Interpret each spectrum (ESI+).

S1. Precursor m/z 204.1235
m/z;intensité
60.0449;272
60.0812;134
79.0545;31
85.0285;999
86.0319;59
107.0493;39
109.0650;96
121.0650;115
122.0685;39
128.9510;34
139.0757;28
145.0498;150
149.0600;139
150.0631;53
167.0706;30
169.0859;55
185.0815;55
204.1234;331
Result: Composition C9H18NO4+; not identified further. (p = 1.00). Observed at 0.6 min.
Structure candidates for C9H18NO4 [M+H]+, most likely first: Acetylcarnitine, CC(=O)OC(CC(=O)O)C[N+](C)(C)C, p=24% | something else, p=76%
Annotated peaks: 60.0449 C2H6NO+ (loss of C7H12O3) | 60.0812 C3H10N+ (loss of C6H8O4) | 85.0285 C4H5O2+ (loss of C5H13NO2) | 109.0650 C7H9O+ (loss of C2H9NO3) | 121.0650 C8H9O+ (loss of CH9NO3) | 145.0498 C6H9O4+ (loss of C3H9N) | 169.0859 C9H13O3+ (loss of H2O + NH3) | 204.1234 precursor

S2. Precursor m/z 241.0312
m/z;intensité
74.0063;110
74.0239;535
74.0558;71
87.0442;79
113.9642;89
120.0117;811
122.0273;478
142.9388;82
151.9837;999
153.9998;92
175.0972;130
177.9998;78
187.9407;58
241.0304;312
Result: Level 2: Cystine | C6H12N2O4S2 | [M+H]+ | NC(CSSCC(N)C(=O)O)C(=O)O. Belongs to Organic acids and derivatives / Carboxylic acids and derivatives. Observed at 0.7 min.
Annotated peaks: 74.0063 C2H4NS+ (loss of C4H9NO4S) | 74.0239 C2H4NO2+ (loss of C4H9NO2S2) | 120.0117 C3H6NO2S+ (loss of C3H7NO2S) | 122.0273 C3H8NO2S+ (loss of C3H5NO2S) | 151.9837 C3H6NO2S2+ (loss of C3H7NO2) | 153.9998 C3H8NO2S2+ (loss of C3H5NO2) | 177.9998 C5H8NO2S2+ (loss of CH5NO2) | 241.0304 precursor

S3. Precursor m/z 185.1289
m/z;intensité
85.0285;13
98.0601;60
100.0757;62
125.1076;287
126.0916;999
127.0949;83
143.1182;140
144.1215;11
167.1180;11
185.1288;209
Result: Composition C9H17N2O2+; not identified further. (p = 1.00). Observed at 0.7 min.
Annotated peaks: 98.0601 C5H8NO+ (loss of C4H9NO) | 100.0757 C5H10NO+ (loss of C4H7NO) | 125.1076 C7H13N2+ (loss of C2H4O2) | 126.0916 C7H12NO+ (loss of C2H5NO) | 143.1182 C7H15N2O+ (loss of C2H2O) | 185.1288 precursor

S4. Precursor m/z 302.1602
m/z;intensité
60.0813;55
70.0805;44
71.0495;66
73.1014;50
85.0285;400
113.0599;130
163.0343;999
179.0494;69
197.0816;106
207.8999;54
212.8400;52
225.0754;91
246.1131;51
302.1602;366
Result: acylcarnitine; CAR 7:2;O2; C14H23NO6; [M+H]+. Observed at 0.7 min.
Annotated peaks: 60.0813 C3H10N+ | 71.0495 C4H7O+ | 73.1014 C5H13+ | 85.0285 C4H5O2+ | 113.0599 C6H9O2+ (loss of C8H15NO4) | 197.0816 C10H13O4+ (loss of C4H11NO2) | 225.0754 C11H13O5+ (loss of C3H11NO) | 302.1602 precursor

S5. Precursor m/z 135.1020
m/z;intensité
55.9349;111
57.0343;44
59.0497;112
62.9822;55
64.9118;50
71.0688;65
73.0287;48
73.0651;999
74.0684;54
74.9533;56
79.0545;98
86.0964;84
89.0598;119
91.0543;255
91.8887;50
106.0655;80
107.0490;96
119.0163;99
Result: Likely formula C6H14O3 ([M+H]+, ion C6H15O3+). Likely class: Organooxygen compounds. (p = 0.94). Observed at 0.8 min.
Structure candidates for C6H14O3 [M+H]+, most likely first: 2-(2-Ethoxyethoxy)ethanol, CCOCCOCCO, p=62% | something else, p=38%
Annotated peaks: 57.0343 C3H5O+ (loss of C3H10O2) | 59.0497 C3H7O+ (loss of C3H8O2) | 73.0287 C3H5O2+ (loss of C3H10O) | 73.0651 C4H9O+ (loss of C2H6O2) | 89.0598 C4H9O2+ (loss of C2H6O)

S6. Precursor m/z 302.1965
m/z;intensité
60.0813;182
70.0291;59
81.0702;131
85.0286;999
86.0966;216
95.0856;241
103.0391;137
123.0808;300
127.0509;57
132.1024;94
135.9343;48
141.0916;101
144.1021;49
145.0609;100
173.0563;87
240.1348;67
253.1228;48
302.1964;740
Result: [M+H]+ of CAR 8:1;O, C15H27NO5 (rule-based lipid annotation). Observed at 0.9 min.
Annotated peaks: 60.0813 C3H10N+ | 70.0291 C3H4NO+ | 81.0702 C6H9+ | 85.0286 C4H5O2+ | 86.0966 C5H12N+ | 95.0856 C7H11+ | 103.0391 C4H7O3+ (loss of C11H21NO2) | 123.0808 C8H11O+ (loss of C7H17NO4) | 132.1024 C6H14NO2+ (loss of C9H14O3) | 141.0916 C8H13O2+ (loss of C7H15NO3) | 144.1021 C7H14NO2+ (loss of C8H14O3) | 302.1964 precursor

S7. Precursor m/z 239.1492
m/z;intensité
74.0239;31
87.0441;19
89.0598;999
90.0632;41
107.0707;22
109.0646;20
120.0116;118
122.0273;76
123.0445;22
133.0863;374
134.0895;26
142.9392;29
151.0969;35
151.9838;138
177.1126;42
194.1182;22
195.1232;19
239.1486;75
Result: Likely formula C10H22O6 ([M+H]+, ion C10H23O6+). (p = 0.96). Observed at 0.9 min.
Structure candidates for C10H22O6 [M+H]+, most likely first: pentaethylene glycol, OCCOCCOCCOCCOCCO, p=44% | something else, p=56%
Annotated peaks: 89.0598 C4H9O2+ (loss of C6H14O4) | 133.0863 C6H13O3+ (loss of C4H10O3) | 177.1126 C8H17O4+ (loss of C2H6O2) | 239.1486 precursor

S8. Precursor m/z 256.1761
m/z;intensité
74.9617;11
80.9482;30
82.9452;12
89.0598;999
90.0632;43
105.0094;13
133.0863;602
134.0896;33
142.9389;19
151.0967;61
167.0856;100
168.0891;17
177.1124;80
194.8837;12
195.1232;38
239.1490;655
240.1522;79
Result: [M+NH4]+ of C10H22O6: pentaethylene glycol, OCCOCCOCCOCCOCCO. Likely class: Organooxygen compounds. (p = 0.90). Observed at 0.9 min.
Structure candidates for C10H22O6 [M+NH4]+, most likely first: pentaethylene glycol, OCCOCCOCCOCCOCCO, p=90% | something else, p=10%
Annotated peaks: 89.0598 C4H9O2+ (*CCOCCO) | 133.0863 C6H13O3+ (*CCOCCOCCO) | 151.0967 C6H15O4+ (*OCCOCCOCCO) | 177.1124 C8H17O4+ (*CCOCCOCCOCCO) | 239.1490 C10H23O6+ (loss of NH3)

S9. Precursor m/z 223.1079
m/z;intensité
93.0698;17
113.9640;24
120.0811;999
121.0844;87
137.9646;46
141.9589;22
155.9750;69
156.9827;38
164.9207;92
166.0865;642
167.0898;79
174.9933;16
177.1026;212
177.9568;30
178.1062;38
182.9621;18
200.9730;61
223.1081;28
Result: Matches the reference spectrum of Glycyl-L-phenylalanine. Formula C11H14N2O3, ion [M+H]+, structure NCC(=O)NC(Cc1ccccc1)C(=O)O. No standard was run, so an isomer is possible. Compound class: Organic acids and derivatives > Carboxylic acids and derivatives. Observed at 0.9 min.
Annotated peaks: 93.0698 C7H9+ (*Cc1ccccc1) | 120.0811 C8H10N+ phenylalanine immonium | 166.0865 C9H12NO2+ (*NC(Cc1ccccc1)C(=O)O) | 177.1026 C10H13N2O+ (loss of CH2O2) | 223.1081 precursor

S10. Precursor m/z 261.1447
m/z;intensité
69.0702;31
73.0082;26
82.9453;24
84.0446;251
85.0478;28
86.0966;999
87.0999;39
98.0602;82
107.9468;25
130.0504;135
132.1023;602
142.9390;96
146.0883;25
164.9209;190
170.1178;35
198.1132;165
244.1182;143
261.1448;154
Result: gamma-Glutamylleucine, C11H20N2O5, [M+H]+, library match (level 2). SMILES C(CC(N)C(=O)O)C(=O)NC(CC(C)C)C(=O)O Stereochemistry is not determined. Class: Carboxylic acids and derivatives. Observed at 0.9 min.
Annotated peaks: 84.0446 C4H6NO+ (loss of C7H15NO4) | 86.0966 C5H12N+ (loss of C6H9NO5) | 130.0504 C5H8NO3+ (loss of C6H13NO2) | 132.1023 C6H14NO2+ (loss of C5H7NO3) | 170.1178 C9H16NO2+ (loss of C2H5NO3) | 198.1132 C10H16NO3+ (loss of CH5NO2) | 244.1182 C11H18NO5+ (loss of NH3) | 261.1448 precursor

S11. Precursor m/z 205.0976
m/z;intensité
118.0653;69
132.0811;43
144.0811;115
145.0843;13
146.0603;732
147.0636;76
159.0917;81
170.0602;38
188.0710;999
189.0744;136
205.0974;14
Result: C11H12N2O2, seen as [M+H]+. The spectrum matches Tryptophan, c12ccccc1[nH]cc2CC(N)C(=O)O (MSI level 2). Ambiguous: O=C(O)CNCc1c[nH]c2ccccc12 fits too. (Organoheterocyclic compounds > Indoles and derivatives). Observed at 1.0 min.
Annotated peaks: 118.0653 C8H8N+ (loss of C3H5NO2) | 132.0811 C9H10N+ (loss of C2H3NO2) | 144.0811 C10H10N+ (loss of CH3NO2) | 146.0603 C9H8NO+ (loss of C2H5NO) | 159.0917 C10H11N2+ (loss of CH2O2) | 170.0602 C11H8NO+ (loss of H2O + NH3) | 188.0710 C11H10NO2+ (loss of NH3) | 205.0974 precursor

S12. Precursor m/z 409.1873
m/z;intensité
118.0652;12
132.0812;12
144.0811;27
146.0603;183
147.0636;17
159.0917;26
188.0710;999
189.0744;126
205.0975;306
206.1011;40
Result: Composition C22H25N4O4+; not identified further. Likely class: Indoles and derivatives. (p = 0.99). Observed at 1.0 min.
Structure candidates for C11H12N2O2 [2M+H]+, most likely first: Tryptophan, NC(Cc1c[nH]c2ccccc12)C(=O)O, p=30% | something else, p=70%
Annotated peaks: 146.0603 C9H8NO+ | 188.0710 C11H10NO2+ | 205.0975 C11H13N2O2+

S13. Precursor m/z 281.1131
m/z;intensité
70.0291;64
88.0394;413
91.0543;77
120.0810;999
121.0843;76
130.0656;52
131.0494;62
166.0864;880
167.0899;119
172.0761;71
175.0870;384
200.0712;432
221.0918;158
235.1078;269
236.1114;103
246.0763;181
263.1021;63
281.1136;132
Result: Level 2: Asp-Phe | C13H16N2O5 | [M+H]+ | NC(CC(=O)O)C(O)=NC(Cc1ccccc1)C(=O)O A positional isomer or stereoisomer could give the same spectrum. Belongs to Carboxylic acids and derivatives. Observed at 1.1 min.
Annotated peaks: 70.0291 C3H4NO+ | 88.0394 C3H6NO2+ (loss of C10H11NO3) | 91.0543 C7H7+ benzyl/tropylium | 120.0810 C8H10N+ phenylalanine immonium | 130.0656 C9H8N+ (loss of C4H9NO5) | 131.0494 C9H7O+ (loss of C4H10N2O4) | 166.0864 C9H12NO2+ (loss of C4H5NO3) | 172.0761 C11H10NO+ (loss of C2H7NO4) | 175.0870 C10H11N2O+ (loss of C3H6O4) | 200.0712 C12H10NO2+ (loss of CH7NO3) | 221.0918 C11H13N2O3+ (*C(N)C(O)=NC(Cc1ccccc1)C(=O)O) | 235.1078 C12H15N2O3+ (loss of CH2O2) | 246.0763 C13H12NO4+ (loss of H2O + NH3) | 263.1021 C13H15N2O4+ (loss of H2O) | 281.1136 precursor

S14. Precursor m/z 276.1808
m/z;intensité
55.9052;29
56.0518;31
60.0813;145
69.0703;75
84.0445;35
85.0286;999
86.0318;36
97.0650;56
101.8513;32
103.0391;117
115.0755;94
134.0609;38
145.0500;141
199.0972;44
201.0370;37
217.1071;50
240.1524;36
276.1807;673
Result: Level 3: CAR 6:0;O | C13H25NO5 | [M+H]+. Observed at 1.2 min.
Annotated peaks: 60.0813 C3H10N+ | 69.0703 C5H9+ | 85.0286 C4H5O2+ (loss of C9H21NO3) | 97.0650 C6H9O+ (loss of C7H17NO4) | 103.0391 C4H7O3+ (loss of C9H19NO2) | 115.0755 C6H11O2+ (loss of C7H15NO3) | 145.0500 C6H9O4+ (loss of C7H17NO) | 199.0972 C10H15O4+ (loss of C3H11NO) | 217.1071 C10H17O5+ (loss of C3H9N) | 276.1807 precursor

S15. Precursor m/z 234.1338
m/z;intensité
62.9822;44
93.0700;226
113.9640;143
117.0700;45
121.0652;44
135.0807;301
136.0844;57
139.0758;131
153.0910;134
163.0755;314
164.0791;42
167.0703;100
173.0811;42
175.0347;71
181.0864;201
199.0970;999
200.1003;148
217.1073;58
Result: Likely formula C10H16O5 ([M+NH4]+, ion C10H20NO5+). (p = 0.95). Observed at 1.2 min.
Annotated peaks: 93.0700 C7H9+ (loss of C3H11NO5) | 117.0700 C9H9+ (loss of CH11NO5) | 121.0652 C8H9O+ (loss of C2H11NO4) | 135.0807 C9H11O+ (loss of CH9NO4) | 139.0758 C8H11O2+ (loss of C2H9NO3) | 153.0910 C9H13O2+ (loss of CH7NO3) | 163.0755 C10H11O2+ (loss of H9NO3) | 167.0703 C9H11O3+ (loss of CH9NO2) | 173.0811 C8H13O4+ (loss of C2H7NO) | 181.0864 C10H13O3+ (loss of 2 H2O + NH3) | 199.0970 C10H15O4+ (loss of H2O + NH3) | 217.1073 C10H17O5+ (loss of NH3)

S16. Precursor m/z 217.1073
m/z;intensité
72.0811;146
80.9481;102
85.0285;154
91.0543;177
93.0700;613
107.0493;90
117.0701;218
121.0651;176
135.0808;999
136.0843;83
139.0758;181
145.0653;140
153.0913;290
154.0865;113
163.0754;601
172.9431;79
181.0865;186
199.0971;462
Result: Likely formula C10H16O5 ([M+H]+, ion C10H17O5+). (p = 0.97). Observed at 1.2 min.
Annotated peaks: 85.0285 C4H5O2+ (loss of C6H12O3) | 91.0543 C7H7+ (loss of C3H10O5) | 93.0700 C7H9+ (loss of C3H8O5) | 107.0493 C7H7O+ (loss of C3H10O4) | 117.0701 C9H9+ (loss of CH8O5) | 121.0651 C8H9O+ (loss of C2H8O4) | 135.0808 C9H11O+ (loss of CH6O4) | 139.0758 C8H11O2+ (loss of C2H6O3) | 145.0653 C10H9O+ (loss of H8O4) | 153.0913 C9H13O2+ (loss of CH2O2 + H2O) | 163.0754 C10H11O2+ (loss of 3 H2O) | 181.0865 C10H13O3+ (loss of 2 H2O) | 199.0971 C10H15O4+ (loss of H2O)

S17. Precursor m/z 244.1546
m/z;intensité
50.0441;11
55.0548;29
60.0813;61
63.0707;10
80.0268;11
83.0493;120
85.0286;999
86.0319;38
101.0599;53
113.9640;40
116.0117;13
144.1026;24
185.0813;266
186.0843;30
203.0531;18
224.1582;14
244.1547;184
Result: Composition C12H22NO4+; not identified further. Likely class: Fatty Acyls. (p = 1.00). Observed at 1.3 min.
Annotated peaks: 60.0813 C3H10N+ (loss of C9H12O4) | 83.0493 C5H7O+ (loss of C7H15NO3) | 85.0286 C4H5O2+ (loss of C8H17NO2) | 101.0599 C5H9O2+ (loss of C7H13NO2) | 185.0813 C9H13O4+ (loss of C3H9N) | 244.1547 precursor

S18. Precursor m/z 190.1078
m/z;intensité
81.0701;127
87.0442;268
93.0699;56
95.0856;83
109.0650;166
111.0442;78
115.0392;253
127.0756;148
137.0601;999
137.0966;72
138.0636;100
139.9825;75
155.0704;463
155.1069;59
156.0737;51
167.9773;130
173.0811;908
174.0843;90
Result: Likely formula C8H12O4 ([M+NH4]+, ion C8H16NO4+). (p = 0.94). Observed at 1.4 min.
Annotated peaks: 81.0701 C6H9+ (loss of C2H7NO4) | 87.0442 C4H7O2+ (loss of C4H9NO2) | 93.0699 C7H9+ (loss of CH7NO4) | 95.0856 C7H11+ (loss of CH5NO4) | 109.0650 C7H9O+ (loss of CH7NO3) | 111.0442 C6H7O2+ (loss of C2H9NO2) | 115.0392 C5H7O3+ (loss of C3H9NO) | 127.0756 C7H11O2+ (loss of CH5NO2) | 137.0601 C8H9O2+ (loss of 2 H2O + NH3) | 155.0704 C8H11O3+ (loss of H2O + NH3) | 173.0811 C8H13O4+ (loss of NH3)

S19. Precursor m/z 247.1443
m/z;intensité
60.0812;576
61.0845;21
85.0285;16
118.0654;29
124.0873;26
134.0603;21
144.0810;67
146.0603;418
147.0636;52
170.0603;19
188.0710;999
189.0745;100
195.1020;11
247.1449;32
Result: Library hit: Hypaphorine; C14H18N2O2; [M+H]+; C[N+](C)(C)C(Cc1c[nH]c2ccccc12)C(=O)[O-]. A positional isomer or stereoisomer could give the same spectrum. Class: Organic acids and derivatives > Carboxylic acids and derivatives. Observed at 1.5 min.
Annotated peaks: 60.0812 C3H10N+ protonated trimethylamine | 118.0654 C8H8N+ (*c1c[nH]c2ccccc12) | 144.0810 C10H10N+ (loss of C4H9NO2) | 146.0603 C9H8NO+ (loss of C5H11NO) | 170.0603 C11H8NO+ (loss of C3H11NO) | 188.0710 C11H10NO2+ (loss of C3H9N) | 247.1449 precursor

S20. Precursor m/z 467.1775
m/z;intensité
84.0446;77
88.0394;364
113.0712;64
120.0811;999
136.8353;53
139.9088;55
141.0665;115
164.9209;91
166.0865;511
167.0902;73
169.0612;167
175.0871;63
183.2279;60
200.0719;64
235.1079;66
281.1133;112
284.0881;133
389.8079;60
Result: Likely formula C20H26N4O9 ([M+H]+, ion C20H27N4O9+). Likely class: Polypeptides. (p = 0.95). Observed at 1.6 min.
Structure candidates for C20H26N4O9 [M+H]+, most likely first: NC(CCC(=O)O)C(=O)NCC(=O)NC(CC(=O)O)C(=O)NC(Cc1ccccc1)C(=O)O (in silico), p=20% | something else, p=80%
Annotated peaks: 84.0446 C4H6NO+ | 88.0394 C3H6NO2+ | 113.0712 C5H9N2O+ | 120.0811 C8H10N+ | 141.0665 C6H9N2O2+ | 166.0865 C9H12NO2+ | 169.0612 C7H9N2O3+ | 175.0871 C10H11N2O+ | 200.0719 C12H10NO2+ | 235.1079 C12H15N2O3+ | 281.1133 C13H17N2O5+ (loss of C7H10N2O4) | 284.0881 C11H14N3O6+ (loss of C9H13NO3)

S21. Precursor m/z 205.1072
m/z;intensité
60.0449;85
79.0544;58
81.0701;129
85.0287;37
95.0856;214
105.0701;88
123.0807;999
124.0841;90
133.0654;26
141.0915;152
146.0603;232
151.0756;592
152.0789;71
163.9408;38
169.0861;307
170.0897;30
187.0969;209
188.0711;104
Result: Likely formula C9H16O5 ([M+H]+, ion C9H17O5+). (p = 0.95). Observed at 1.6 min.
Annotated peaks: 79.0544 C6H7+ (loss of C3H10O5) | 81.0701 C6H9+ (loss of C3H8O5) | 95.0856 C7H11+ (loss of C2H6O5) | 105.0701 C8H9+ (loss of CH8O5) | 123.0807 C8H11O+ (loss of CH6O4) | 141.0915 C8H13O2+ (loss of CH2O2 + H2O) | 151.0756 C9H11O2+ (loss of 3 H2O) | 169.0861 C9H13O3+ (loss of 2 H2O) | 187.0969 C9H15O4+ (loss of H2O)

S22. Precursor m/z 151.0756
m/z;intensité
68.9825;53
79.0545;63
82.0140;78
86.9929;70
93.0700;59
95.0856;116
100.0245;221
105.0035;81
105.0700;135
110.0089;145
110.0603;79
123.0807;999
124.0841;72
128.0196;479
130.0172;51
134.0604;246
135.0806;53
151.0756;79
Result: Composition C9H11O2+; not identified further. (p = 0.96). Observed at 1.6 min.
Annotated peaks: 79.0545 C6H7+ (loss of C3H4O2) | 93.0700 C7H9+ (loss of C2H2O2) | 95.0856 C7H11+ (loss of C2O2) | 105.0700 C8H9+ (loss of CH2O2) | 123.0807 C8H11O+ (loss of CO) | 151.0756 precursor

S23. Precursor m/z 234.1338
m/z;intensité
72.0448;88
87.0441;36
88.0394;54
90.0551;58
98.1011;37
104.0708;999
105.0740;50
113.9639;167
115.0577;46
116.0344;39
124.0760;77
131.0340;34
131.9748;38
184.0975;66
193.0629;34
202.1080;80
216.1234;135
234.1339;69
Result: Likely formula C10H19NO5 ([M+H]+, ion C10H20NO5+). Likely class: Carboxylic acids and derivatives. (p = 0.98). Observed at 1.7 min.
Structure candidates for C10H19NO5 [M+H]+, most likely first: Methyl pantothenate, COC(=O)CCNC(=O)C(O)C(C)(C)CO, p=44% | something else, p=56%
Annotated peaks: 72.0448 C3H6NO+ (loss of C7H14O4) | 88.0394 C3H6NO2+ (loss of C7H14O3) | 90.0551 C3H8NO2+ (loss of C7H12O3) | 104.0708 C4H10NO2+ (loss of C6H10O3) | 124.0760 C7H10NO+ (loss of C3H10O4) | 184.0975 C9H14NO3+ (loss of CH6O2) | 202.1080 C9H16NO4+ (loss of CH4O) | 216.1234 C10H18NO4+ (loss of H2O) | 234.1339 precursor

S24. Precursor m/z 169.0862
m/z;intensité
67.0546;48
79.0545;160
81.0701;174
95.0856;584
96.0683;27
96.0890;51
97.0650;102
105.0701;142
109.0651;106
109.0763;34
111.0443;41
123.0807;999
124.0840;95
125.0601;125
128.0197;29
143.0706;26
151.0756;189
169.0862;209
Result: Composition C9H13O3+; not identified further. (p = 1.00). Observed at 1.7 min.
Annotated peaks: 67.0546 C5H7+ (loss of C4H6O3) | 79.0545 C6H7+ (loss of C3H6O3) | 81.0701 C6H9+ (loss of C3H4O3) | 95.0856 C7H11+ (loss of C2H2O3) | 97.0650 C6H9O+ (loss of C3H4O2) | 105.0701 C8H9+ (loss of CH2O2 + H2O) | 109.0651 C7H9O+ (loss of C2H4O2) | 111.0443 C6H7O2+ (loss of C3H6O) | 123.0807 C8H11O+ (loss of CH2O2) | 125.0601 C7H9O2+ (loss of C2H4O) | 151.0756 C9H11O2+ (loss of H2O) | 169.0862 precursor

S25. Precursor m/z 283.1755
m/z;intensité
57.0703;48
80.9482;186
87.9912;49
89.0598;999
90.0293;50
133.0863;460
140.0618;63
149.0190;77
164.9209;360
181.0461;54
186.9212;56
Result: [M+H]+ of C12H26O7: Hexaethylene glycol, OCCOCCOCCOCCOCCOCCO. Likely class: Organooxygen compounds. (p = 0.93). Observed at 1.8 min.
Structure candidates for C12H26O7 [M+H]+, most likely first: Hexaethylene glycol, OCCOCCOCCOCCOCCOCCO, p=93% | something else, p=7%
Annotated peaks: 57.0703 C4H9+ | 89.0598 C4H9O2+ (*CCOCCO) | 133.0863 C6H13O3+ (*CCOCCOCCO)

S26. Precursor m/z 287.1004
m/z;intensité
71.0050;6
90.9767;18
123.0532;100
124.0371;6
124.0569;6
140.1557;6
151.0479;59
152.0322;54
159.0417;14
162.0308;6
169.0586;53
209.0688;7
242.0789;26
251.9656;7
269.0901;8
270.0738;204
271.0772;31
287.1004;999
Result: [M+Na]+ of Phenylacetylglutamine (C13H16N2O4); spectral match. NC(=O)CCC(NC(=O)Cc1ccccc1)C(=O)O. (Organic acids and derivatives > Carboxylic acids and derivatives). Observed at 1.9 min.
Annotated peaks: 123.0532 C4H8N2NaO+ (loss of C9H8O3) | 151.0479 C5H8N2NaO2+ (loss of C8H8O2) | 152.0322 C5H7NNaO3+ (loss of C8H9NO) | 169.0586 C5H10N2NaO3+ (loss of C8H6O) | 270.0738 C13H13NNaO4+ (loss of NH3) | 287.1004 precursor

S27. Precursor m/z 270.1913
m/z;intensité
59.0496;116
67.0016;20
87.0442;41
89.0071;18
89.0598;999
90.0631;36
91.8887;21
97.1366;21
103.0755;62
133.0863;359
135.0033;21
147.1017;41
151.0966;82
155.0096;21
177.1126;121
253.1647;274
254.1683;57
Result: Likely formula C11H24O6 ([M+NH4]+, ion C11H28NO6+). Likely class: Organooxygen compounds. (p = 0.98). Observed at 1.9 min.
Structure candidates for C11H24O6 [M+NH4]+, most likely first: CC(CO)OCCOCCOCCOCCO (in silico), p=10% | CC(O)COCCOCCOCCOCCO, p=10% | 2,5,8,11,14-Pentaoxahexadecan-16-ol, COCCOCCOCCOCCOCCO, p=7% | something else, p=73%
Annotated peaks: 59.0496 C3H7O+ | 87.0442 C4H7O2+ (loss of C7H21NO4) | 89.0598 C4H9O2+ (loss of C7H19NO4) | 103.0755 C5H11O2+ (loss of C6H17NO4) | 133.0863 C6H13O3+ (loss of C5H15NO3) | 147.1017 C7H15O3+ (loss of C4H13NO3) | 151.0966 C6H15O4+ (loss of C5H13NO2) | 177.1126 C8H17O4+ (loss of C3H11NO2) | 253.1647 C11H25O6+ (loss of NH3)

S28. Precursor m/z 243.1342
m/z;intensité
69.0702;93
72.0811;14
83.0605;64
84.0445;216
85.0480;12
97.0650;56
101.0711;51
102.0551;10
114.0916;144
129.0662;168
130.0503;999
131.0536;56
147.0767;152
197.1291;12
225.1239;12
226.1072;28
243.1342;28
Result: Likely formula C11H18N2O4 ([M+H]+, ion C11H19N2O4+). Likely class: Carboxylic acids and derivatives. (p = 0.74). Observed at 2.0 min.
Annotated peaks: 69.0702 C5H9+ (loss of C6H10N2O4) | 83.0605 C4H7N2+ (loss of C7H12O4) | 84.0445 C4H6NO+ (loss of C7H13NO3) | 97.0650 C6H9O+ (loss of C5H10N2O3) | 101.0711 C4H9N2O+ (loss of C7H10O3) | 114.0916 C6H12NO+ (loss of C5H7NO3) | 129.0662 C5H9N2O2+ (loss of C6H10O2) | 130.0503 C5H8NO3+ (loss of C6H11NO) | 147.0767 C5H11N2O3+ (loss of C6H8O) | 243.1342 precursor

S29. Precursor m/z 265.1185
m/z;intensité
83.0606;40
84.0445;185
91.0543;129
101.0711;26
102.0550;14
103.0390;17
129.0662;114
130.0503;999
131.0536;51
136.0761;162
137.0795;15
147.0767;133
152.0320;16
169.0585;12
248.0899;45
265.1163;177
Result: [M+H]+, C13H16N2O4, NC(=O)CCC(NC(=O)Cc1ccccc1)C(=O)O, Phenylacetylglutamine [level 2]. Class: Organic acids and derivatives > Carboxylic acids and derivatives. Observed at 2.0 min.
Annotated peaks: 83.0606 C4H7N2+ (loss of C9H10O4) | 84.0445 C4H6NO+ (loss of C9H11NO3) | 91.0543 C7H7+ benzyl/tropylium | 101.0711 C4H9N2O+ (loss of C9H8O3) | 102.0550 C4H8NO2+ (loss of C9H9NO2) | 129.0662 C5H9N2O2+ (loss of C8H8O2) | 130.0503 C5H8NO3+ (*C(CCC(N)=O)C(=O)O) | 136.0761 C8H10NO+ (*NC(=O)Cc1ccccc1) | 147.0767 C5H11N2O3+ (*NC(CCC(N)=O)C(=O)O) | 265.1163 precursor

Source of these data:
Organism: Homo sapiens
MS platform: Q Exactive
Study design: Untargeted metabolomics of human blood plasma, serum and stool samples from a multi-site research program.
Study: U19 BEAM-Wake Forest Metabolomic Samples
Tags: Serum, Plasma, Fecal
